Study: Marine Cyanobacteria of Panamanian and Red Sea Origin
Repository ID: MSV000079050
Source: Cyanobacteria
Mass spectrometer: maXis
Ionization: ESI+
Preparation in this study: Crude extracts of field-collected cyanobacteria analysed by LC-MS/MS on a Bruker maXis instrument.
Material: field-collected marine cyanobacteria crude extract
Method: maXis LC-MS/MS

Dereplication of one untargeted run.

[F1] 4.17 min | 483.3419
40-100%: 337.2543 [C24H33O+ (C2H14N2O5 lost)] 412.2831 [C26H38NO3+ (H9NO3 lost)] 430.2958 [C26H40NO4+ (2 H2O + NH3 lost)] 431.2960 448.3055 [C26H42NO5+ (H2O + NH3 lost)] | 10-40%: 209.1326 [C16H17+] 319.2406 413.2870 466.3150 [C26H44NO6+ (NH3 lost)] 467.3175
Assignment: glycocholic acid, CC(CCC(=O)NCC(=O)O)C1CCC2C3C(O)CC4CC(O)CCC4(C)C3CC(O)C12C or a close isomer (C26H43NO6, [M+NH4]+). Confidence 0.94.
Chance of each structure for C26H43NO6 [M+NH4]+: glycocholic acid, CC(CCC(=O)NCC(=O)O)C1CCC2C3C(O)CC4CC(O)CCC4(C)C3CC(O)C12C (45%) | CC(CCC(=O)NCC(=O)O)C1CCC2C3(O)CCC4CC(O)CCC4(C)C3CC(O)C12C (7%) | CC(CCC(=O)NCC(=O)O)C1CCC2C3CC(O)C4CC(O)CCC4(C)C3CC(O)C12C (4%) | something else (44%)

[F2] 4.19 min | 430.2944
40-100%: 412.2856 [C26H38NO3+ (H2O lost)] 430.2948 [precursor] | 10-40%: 183.1097 187.1476 [C14H19+] 197.1257 199.1476 [C15H19+] 319.2438 [C24H31+ (C2H9NO4 lost)] 337.2515 [C24H33O+ (C2H7NO3 lost)] 338.2589 413.2887
Assignment: The ion is C26H40NO4+. Confidence 0.96.

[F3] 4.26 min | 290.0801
40-100%: 290.0810 [precursor] | 10-40%: 168.0435 [C11H6NO+ (C7H6O2 lost)] 206.0958 [C15H12N+ (C3O3 lost)] 216.0795 [C16H10N+ (C2H2O3 lost)] 233.0852 234.0921 [C16H12NO+ (C2O2 lost)] 244.0753 [C17H10NO+ (CH2O2 lost)] 262.0877 [C17H12NO2+ (CO lost)] | 0-10%: 207.0798 [C15H11O+ (C3HNO2 lost)] 272.0707 [C18H10NO2+ (H2O lost)]
Assignment: Likely formula C18H11NO3 ([M+H]+, ion C18H12NO3+). Confidence 0.92.
Chance of each structure for C18H11NO3 [M+H]+: 2-(3-Hydroxyquinolin-2-yl)indene-1,3-dione, O=C1c2ccccc2C(=O)C1c1nc2ccccc2cc1O (29%) | O=C1C(=O)c2c([nH]c3ccccc23)C1=Cc1ccc(O)cc1 (8%) | 6-hydroxy-4-(1H-indol-3-yl)naphthalene-1,2-dione, O=C1C=C(c2c[nH]c3ccccc23)c2cc(O)ccc2C1=O (4%) | N#Cc1c(C=Cc2ccc(O)cc2)c2ccccc2oc1=O (3%) | something else (56%)

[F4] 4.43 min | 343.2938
40-100%: 240.2313 [C15H30NO+ (C4H9NO2 lost)] | 10-40%: 183.1756 [C12H23O+ (C7H16N2O2 lost)] 241.2338 285.0882 343.2932 [precursor] | 0-10%: 169.0751 183.0612 226.2083 279.1555 280.1387
Assignment: The ion is C19H39N2O3+. Confidence 1.00.

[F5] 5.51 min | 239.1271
40-100%: 221.1178 [C13H17O3+ (H2O lost)] | 10-40%: 151.0760 [C9H11O2+ (C4H8O2 lost)] 163.0371 165.0564 [C9H9O3+ (C4H10O lost)] 174.0703 175.0721 178.0629 179.0649 188.0820 239.1260 [precursor]
Assignment: The ion is C13H19O4+. Confidence 0.98.
Chance of each structure for C13H18O4 [M+H]+: 4-O-methylolivetolcarboxylic acid, CCCCCc1cc(OC)cc(O)c1C(=O)O (22%) | something else (78%)

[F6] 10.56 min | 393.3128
40-100%: 375.3054 [C28H39+ (H2O lost)] | 10-40%: 249.1646 [C19H21+ (C9H20O lost)] 376.3087 | 0-10%: 157.1008 [C12H13+] 209.1330 [C16H17+ (C12H24O lost)] 235.1485 [C18H19+ (C10H22O lost)] 250.1721 251.1785 [C19H23+ (C9H18O lost)] 377.3099 393.3167 [precursor]
Assignment: The ion is C28H41O+. Confidence 0.95.

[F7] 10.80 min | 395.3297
40-100%: 395.3299 [precursor] | 10-40%: 157.1019 [C12H13+] 159.1124 171.1159 [C13H15+] 199.1456 211.1488 [C16H19+ (C12H24O lost)] 225.1606 251.1806 [C19H23+ (C9H20O lost)] 253.1934 [C19H25+ (C9H18O lost)] 377.3191 [C28H41+ (H2O lost)]
Assignment: The ion is C28H43O+. Confidence 1.00.
Chance of each structure: Cerevisterol, CC(C)C(C)C=CC(C)C1CCC2C3=CC(O)C4(O)CC(O)CCC4(C)C3CCC21C as [M+H-2H2O]+ (30%) | ergosta-5,7,22,24(28)-tetraen-3beta-ol, C=C(C=CC(C)C1CCC2C3=CC=C4CC(O)CCC4(C)C3CCC21C)C(C)C as [M+H]+ (14%) | 2beta,3beta,12alpha-trihydroxyergosta-7,22-diene, CC(C)C(C)C=CC(C)C1CCC2C3=CCC4CC(O)C(O)CC4(C)C3CC(O)C21C as [M+H-2H2O]+ (6%) | something else (50%)

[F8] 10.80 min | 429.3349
40-100%: 429.3361 [precursor] | 10-40%: 145.0990 173.0979 [C12H13O+] 269.1927 [C19H25O+ (C9H20O2 lost)] 393.3163 [C28H41O+ (2 H2O lost)] 411.3266 [C28H43O2+ (H2O lost)] | 0-10%: 161.0946 [C11H13O+] 163.1524 175.1102 [C12H15O+] 191.1074 [C12H15O2+]
Assignment: The ion is C28H45O3+. Confidence 0.99.

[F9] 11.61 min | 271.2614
40-100%: 243.2319 [C15H31O2+ (C2H4 lost)] | 10-40%: 244.2332 261.2419 271.2640 [precursor] | 0-10%: 103.0761 109.1011 123.1158 [C9H15+ (C8H20O2 lost)] 139.1114 [C9H15O+ (C8H20O lost)] 173.1519 [C10H21O2+ (C7H14 lost)] 262.2479
Assignment: Likely formula C17H34O2 ([M+H]+, ion C17H35O2+). Class: Fatty Acyls. Confidence 0.97.
Chance of each structure for C17H34O2 [M+H]+: Ethyl pentadecanoate, CCCCCCCCCCCCCCC(=O)OCC (43%) | something else (57%)

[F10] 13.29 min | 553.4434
40-100%: 181.0482 [C9H9O4+] 199.0591 [C9H11O5+] | 10-40%: 109.0652 [C7H9O+] 153.0537 [C8H9O3+] 182.0527 200.0618 311.1860 [C17H27O5+] 312.1871 550.6273 551.6349
Assignment: Likely formula C33H60O6 ([M+H]+, ion C33H61O6+). Confidence 0.95.
Chance of each structure for C33H60O6 [M+H]+: tris(2-ethylhexyl) cyclohexane-1,2,4-tricarboxylate, CCCCC(CC)COC(=O)C1CCC(C(=O)OCC(CC)CCCC)C(C(=O)OCC(CC)CCCC)C1 (16%) | tris(2-ethylhexyl) cyclohexane-1,2,3-tricarboxylate, CCCCC(CC)COC(=O)C1CCCC(C(=O)OCC(CC)CCCC)C1C(=O)OCC(CC)CCCC (13%) | trioctyl cyclohexane-1,3,5-tricarboxylate, CCCCCCCCOC(=O)C1CC(C(=O)OCCCCCCCC)CC(C(=O)OCCCCCCCC)C1 (6%) | tris(2-ethylhexyl) cyclohexane-1,3,5-tricarboxylate, CCCCC(CC)COC(=O)C1CC(C(=O)OCC(CC)CCCC)CC(C(=O)OCC(CC)CCCC)C1 (4%) | tris(6-methylheptyl) cyclohexane-1,3,5-tricarboxylate, CC(C)CCCCCOC(=O)C1CC(C(=O)OCCCCCC(C)C)CC(C(=O)OCCCCCC(C)C)C1 (3%) | something else (58%)
